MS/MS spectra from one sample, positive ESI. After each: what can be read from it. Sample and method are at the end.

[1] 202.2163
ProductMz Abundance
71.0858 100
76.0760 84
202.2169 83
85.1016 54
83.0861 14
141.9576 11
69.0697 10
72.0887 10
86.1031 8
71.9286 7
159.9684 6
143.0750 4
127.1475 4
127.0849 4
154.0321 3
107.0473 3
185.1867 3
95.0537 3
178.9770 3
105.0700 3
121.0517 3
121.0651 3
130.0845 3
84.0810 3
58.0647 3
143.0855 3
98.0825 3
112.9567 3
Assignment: Ion C12H28NO+, likely [M+H]+ of C12H27NO; structure open. Observed at 130 s.
Peaks:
69.0697 = C5H9+ loss of C7H19NO
71.0858 = C5H11+ loss of C7H17NO
76.0760 = C3H10NO+ loss of C9H18
83.0861 = C6H11+ loss of C6H17NO
85.1016 = C6H13+ loss of C6H15NO
202.2169 = C12H28NO+ precursor

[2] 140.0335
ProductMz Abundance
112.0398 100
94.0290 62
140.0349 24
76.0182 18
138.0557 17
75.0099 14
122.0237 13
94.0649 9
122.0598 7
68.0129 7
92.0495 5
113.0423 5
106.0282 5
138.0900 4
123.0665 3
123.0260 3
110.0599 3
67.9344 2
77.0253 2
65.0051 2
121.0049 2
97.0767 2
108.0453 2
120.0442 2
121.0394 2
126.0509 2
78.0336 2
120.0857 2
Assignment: Ion C6H6NO3+, likely [M+H]+ of C6H5NO3; structure open. Likely class: Pyridines and derivatives. Observed at 43 s.
Peaks:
68.0129 = C3H2NO+ loss of C3H4O2
94.0290 = C5H4NO+ loss of CH2O2
112.0398 = C5H6NO2+ loss of CO
122.0237 = C6H4NO2+ loss of H2O
140.0349 = C6H6NO3+ precursor

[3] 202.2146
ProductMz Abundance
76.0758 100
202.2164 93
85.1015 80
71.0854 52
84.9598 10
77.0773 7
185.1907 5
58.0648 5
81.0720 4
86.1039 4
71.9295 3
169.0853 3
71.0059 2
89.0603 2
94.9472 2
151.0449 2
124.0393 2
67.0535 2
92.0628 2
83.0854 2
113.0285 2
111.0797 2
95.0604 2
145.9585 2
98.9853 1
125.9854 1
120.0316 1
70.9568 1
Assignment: Ion C12H28NO+, likely [M+H]+ of C12H27NO; structure open. Observed at 28 s.
Peaks:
58.0648 = C3H8N+ loss of C9H20O
71.0854 = C5H11+ loss of C7H17NO
76.0758 = C3H10NO+ loss of C9H18
85.1015 = C6H13+ loss of C6H15NO
185.1907 = C12H25O+ loss of NH3
202.2164 = C12H28NO+ precursor

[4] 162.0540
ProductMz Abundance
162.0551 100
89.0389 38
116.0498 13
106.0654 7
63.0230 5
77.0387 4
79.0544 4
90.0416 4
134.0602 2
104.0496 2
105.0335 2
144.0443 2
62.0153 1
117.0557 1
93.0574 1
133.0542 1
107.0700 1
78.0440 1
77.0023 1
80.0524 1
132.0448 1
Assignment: Ion C9H8NO2+, likely [M+H]+ of C9H7NO2; structure open. Observed at 141 s.
Peaks:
63.0230 = C5H3+ loss of C4H5NO2
77.0387 = C6H5+ loss of C3H3NO2
79.0544 = C6H7+ loss of C3HNO2
89.0389 = C7H5+ loss of C2H3NO2
104.0496 = C7H6N+ loss of C2H2O2
105.0335 = C7H5O+ loss of C2H3NO
106.0654 = C7H8N+ loss of C2O2
116.0498 = C8H6N+ loss of CH2O2
134.0602 = C8H8NO+ loss of CO
144.0443 = C9H6NO+ loss of H2O
162.0551 = C9H8NO2+ precursor
Structure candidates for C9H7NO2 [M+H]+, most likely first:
3,4-dihydroxyquinoline, Oc1cnc2ccccc2c1O (20%)
3-hydroxy-1H-quinolin-2-one, O=c1[nH]c2ccccc2cc1O (8%)
Jineol, Oc1cnc2c(O)cccc2c1 (5%)
not listed (67%)

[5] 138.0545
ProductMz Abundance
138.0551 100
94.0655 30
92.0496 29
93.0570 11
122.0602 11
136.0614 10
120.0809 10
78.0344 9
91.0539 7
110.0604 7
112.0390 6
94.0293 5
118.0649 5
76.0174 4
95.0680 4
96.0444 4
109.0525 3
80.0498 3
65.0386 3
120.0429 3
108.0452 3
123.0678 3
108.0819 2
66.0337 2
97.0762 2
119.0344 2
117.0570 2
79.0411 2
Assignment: Ion formula C7H8NO2+; adduct and structure open. Observed at 32 s.
Peaks:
65.0386 = C5H5+ loss of C2H3NO2
66.0337 = C4H4N+ loss of C3H4O2
78.0344 = C5H4N+ loss of C2H4O2
80.0498 = C5H6N+ loss of C2H2O2
92.0496 = C6H6N+ loss of CH2O2
93.0570 = C6H7N+•
94.0293 = C5H4NO+ loss of C2H4O
94.0655 = C6H8N+ loss of CO2
96.0444 = C5H6NO+ loss of C2H2O
108.0452 = C6H6NO+ loss of CH2O
109.0525 = C6H7NO+•
110.0604 = C6H8NO+ loss of CO
112.0390 = C5H6NO2+ loss of C2H2
138.0551 = C7H8NO2+ precursor

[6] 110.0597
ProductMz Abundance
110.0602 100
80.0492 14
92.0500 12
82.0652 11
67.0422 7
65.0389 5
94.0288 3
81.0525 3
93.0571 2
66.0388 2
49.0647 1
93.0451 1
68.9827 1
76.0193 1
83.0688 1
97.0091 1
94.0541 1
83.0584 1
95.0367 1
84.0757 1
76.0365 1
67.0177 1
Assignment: Ion formula C6H8NO+; adduct and structure open. Likely class: Pyridines and derivatives. Observed at 32 s.
Peaks:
65.0389 = C5H5+ loss of CH3NO
80.0492 = C5H6N+ loss of CH2O
82.0652 = C5H8N+ loss of CO
92.0500 = C6H6N+ loss of H2O
93.0571 = C6H7N+•
94.0288 = C5H4NO+ loss of CH4
110.0602 = C6H8NO+ precursor

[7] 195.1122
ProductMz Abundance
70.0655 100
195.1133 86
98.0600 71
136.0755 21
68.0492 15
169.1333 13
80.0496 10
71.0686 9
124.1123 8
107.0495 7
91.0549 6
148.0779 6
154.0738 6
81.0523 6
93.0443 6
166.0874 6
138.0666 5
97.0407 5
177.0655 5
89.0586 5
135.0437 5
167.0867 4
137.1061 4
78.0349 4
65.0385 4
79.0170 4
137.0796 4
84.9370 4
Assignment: Ion formula C10H15N2O2+; adduct and structure open. Observed at 84 s.
Peaks:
68.0492 = C4H6N+ loss of C6H9NO2
70.0655 = C4H8N+ loss of C6H7NO2
80.0496 = C5H6N+ loss of C5H9NO2
91.0549 = C7H7+ loss of C3H8N2O2
93.0443 = C5H5N2+ loss of C5H10O2
97.0407 = C4H5N2O+ loss of C6H10O
98.0600 = C5H8NO+ loss of C5H7NO
107.0495 = C7H7O+ loss of C3H8N2O
124.1123 = C8H14N+ loss of C2HNO2
135.0437 = C8H7O2+ loss of C2H8N2
136.0755 = C8H10NO+ loss of C2H5NO
195.1133 = C10H15N2O2+ precursor

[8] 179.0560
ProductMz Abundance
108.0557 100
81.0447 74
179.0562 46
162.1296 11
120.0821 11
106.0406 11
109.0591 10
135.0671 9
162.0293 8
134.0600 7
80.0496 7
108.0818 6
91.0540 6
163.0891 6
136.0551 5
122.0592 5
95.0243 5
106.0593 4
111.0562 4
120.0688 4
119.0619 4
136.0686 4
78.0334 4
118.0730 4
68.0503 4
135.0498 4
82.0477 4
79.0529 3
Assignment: Ion C7H7N4O2+, likely [M+H]+ of C7H6N4O2; structure open. Observed at 33 s.
Peaks:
80.0496 = C5H6N+ loss of C2HN3O2
81.0447 = C4H5N2+ loss of C3H2N2O2
95.0243 = C4H3N2O+ loss of C3H4N2O
106.0406 = C5H4N3+ loss of C2H3NO2
108.0557 = C5H6N3+ loss of C2HNO2
111.0562 = C5H7N2O+ loss of C2N2O
135.0671 = C6H7N4+ loss of CO2
162.0293 = C7H4N3O2+ loss of NH3
179.0562 = C7H7N4O2+ precursor
Structure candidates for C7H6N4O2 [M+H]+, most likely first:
1,7-dihydropyrimido[4,5-b][1,4]diazepine-2,4-dione, O=c1[nH]c2c(c(=O)[nH]1)N=CCC=N2 (10%)
not listed (90%)

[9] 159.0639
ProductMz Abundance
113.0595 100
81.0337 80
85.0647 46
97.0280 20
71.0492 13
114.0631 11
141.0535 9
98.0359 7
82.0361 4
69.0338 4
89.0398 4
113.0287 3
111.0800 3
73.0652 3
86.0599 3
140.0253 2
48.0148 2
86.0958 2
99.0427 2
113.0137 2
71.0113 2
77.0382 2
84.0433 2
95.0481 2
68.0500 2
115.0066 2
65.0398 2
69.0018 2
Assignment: Ion C7H11O4+, likely [M+H]+ of C7H10O4; structure open. Observed at 96 s.
Peaks:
71.0492 = C4H7O+ loss of C3H4O3
81.0337 = C5H5O+ loss of C2H6O3
85.0647 = C5H9O+ loss of C2H2O3
97.0280 = C5H5O2+ loss of C2H6O2
113.0595 = C6H9O2+ loss of CH2O2
Structure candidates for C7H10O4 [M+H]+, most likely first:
3-hydroxy-4-methoxy-2-methyl-2,3-dihydropyran-6-one, COC1=CC(=O)OC(C)C1O (10%)
2-(2-hydroxyethyl)-3-methoxy-2H-furan-5-one, COC1=CC(=O)OC1CCO (5%)
not listed (85%)

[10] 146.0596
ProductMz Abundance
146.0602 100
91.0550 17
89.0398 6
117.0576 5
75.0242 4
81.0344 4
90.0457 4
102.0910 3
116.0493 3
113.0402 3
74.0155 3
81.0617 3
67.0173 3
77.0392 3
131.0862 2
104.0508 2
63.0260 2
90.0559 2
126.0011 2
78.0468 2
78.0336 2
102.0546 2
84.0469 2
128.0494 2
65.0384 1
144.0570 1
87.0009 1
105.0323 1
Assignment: Ion formula C9H8NO+; adduct and structure open. Observed at 122 s.
Peaks:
65.0384 = C5H5+ loss of C4H3NO
67.0173 = C4H3O+ loss of C5H5N
77.0392 = C6H5+ loss of C3H3NO
78.0336 = C5H4N+ loss of C4H4O
78.0468 = C6H6+•
81.0344 = C5H5O+ loss of C4H3N
90.0457 = C7H6+•
91.0550 = C7H7+ loss of C2HNO
116.0493 = C8H6N+ loss of CH2O
117.0576 = C8H7N+•
128.0494 = C9H6N+ loss of H2O

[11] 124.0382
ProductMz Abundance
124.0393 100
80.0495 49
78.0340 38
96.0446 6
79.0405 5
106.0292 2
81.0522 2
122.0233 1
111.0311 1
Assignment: Level 2: nicotinic acid | C6H5NO2 | [M+H]+ | O=C(O)c1cccnc1 Ambiguous: Isonicotinic acid (O=C(O)c1ccncc1) fits too. (Organoheterocyclic compounds > Pyridines and derivatives). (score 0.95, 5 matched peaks). Observed at 43 s.
Peaks:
78.0340 = C5H4N+ loss of CH2O2
80.0495 = C5H6N+ loss of CO2
106.0292 = C6H4NO+ loss of H2O
124.0393 = C6H6NO2+ precursor

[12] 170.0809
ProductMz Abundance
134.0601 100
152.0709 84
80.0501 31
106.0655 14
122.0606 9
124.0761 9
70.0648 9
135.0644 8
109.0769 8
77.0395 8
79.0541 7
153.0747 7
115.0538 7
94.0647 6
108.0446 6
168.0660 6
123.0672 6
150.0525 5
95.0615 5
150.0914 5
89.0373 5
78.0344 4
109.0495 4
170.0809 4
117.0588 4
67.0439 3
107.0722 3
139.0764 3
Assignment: Ion C8H12NO3+, likely [M+H]+ of C8H11NO3; structure open. Observed at 31 s.
Peaks:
70.0648 = C4H8N+ loss of C4H4O3
77.0395 = C6H5+ loss of C2H7NO3
78.0344 = C5H4N+ loss of C3H8O3
79.0541 = C6H7+ loss of C2H5NO3
80.0501 = C5H6N+ loss of C3H6O3
94.0647 = C6H8N+ loss of C2H4O3
106.0655 = C7H8N+ loss of CH2O2 + H2O
108.0446 = C6H6NO+ loss of C2H6O2
122.0606 = C7H8NO+ loss of CH4O2
124.0761 = C7H10NO+ loss of CH2O2
134.0601 = C8H8NO+ loss of 2 H2O
152.0709 = C8H10NO2+ loss of H2O
170.0809 = C8H12NO3+ precursor
Structure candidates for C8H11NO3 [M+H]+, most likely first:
pyridoxine, Cc1ncc(CO)c(CO)c1O (47%)
5,6-bis(hydroxymethyl)-2-methylpyridin-3-ol, Cc1nc(CO)c(CO)cc1O (8%)
2,5-bis(hydroxymethyl)-4-methylpyridin-3-ol, Cc1c(CO)cnc(CO)c1O (4%)
3,5-bis(hydroxymethyl)-6-methyl-1H-pyridin-2-one, Cc1[nH]c(=O)c(CO)cc1CO (4%)
[4,5-bis(hydroxymethyl)-3-pyridinyl]methanol, OCc1cncc(CO)c1CO (4%)
not listed (33%)

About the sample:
Organism or sample type: Penicillium chrysogenum
Mass spectrometer: impact II
Preparation in this study: Fungal extracts analyzed on a Bruker Impact II QTOF mass spectrometer.
Material: fungal extract
Study: Set of Amazonian fungal strains part 3
Accession: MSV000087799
